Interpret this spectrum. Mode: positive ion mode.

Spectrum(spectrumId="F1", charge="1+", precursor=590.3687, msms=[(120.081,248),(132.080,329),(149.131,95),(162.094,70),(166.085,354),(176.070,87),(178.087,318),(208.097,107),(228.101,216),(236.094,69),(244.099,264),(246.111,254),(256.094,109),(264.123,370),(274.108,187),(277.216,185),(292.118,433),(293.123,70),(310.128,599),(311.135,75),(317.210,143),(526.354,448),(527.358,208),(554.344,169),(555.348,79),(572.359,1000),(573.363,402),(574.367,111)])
Best ion formula, uncertain: C33H52NO8+. tR 7.3 min.
Fragment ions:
572.359 = C33H50NO7+
526.354 = C32H48NO5+
317.210 = C20H29O3+
310.128 = C15H20NO6+
292.118 = C15H18NO5+
277.216 = C18H29O2+
274.108 = C15H16NO4+
264.123 = C14H18NO4+
256.094 = C12H16O6+•
246.111 = C14H16NO3+
228.101 = C14H14NO2+
208.097 = C11H14NO3+
178.087 = C10H12NO2+
176.070 = C10H10NO2+
166.085 = C9H12NO2+
132.080 = C9H10N+
120.081 = C8H10N+

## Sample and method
Source given for the study: food metagenome
Instrument: maXis
Preparation in this study: Standard ethanol extraction; C18 reversed-phase UHPLC on a Bruker maXis Impact, positive-mode LC-MS/MS.
This injection: method: C18 RP-UHPLC, positive mode, maXis Impact; extract: ethanol; material: Nekton recovering supplement for insect eating birds
Project: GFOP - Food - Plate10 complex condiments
Tags: Global FoodOmics, GFOP, food, complex, condiment, metabolome
Repository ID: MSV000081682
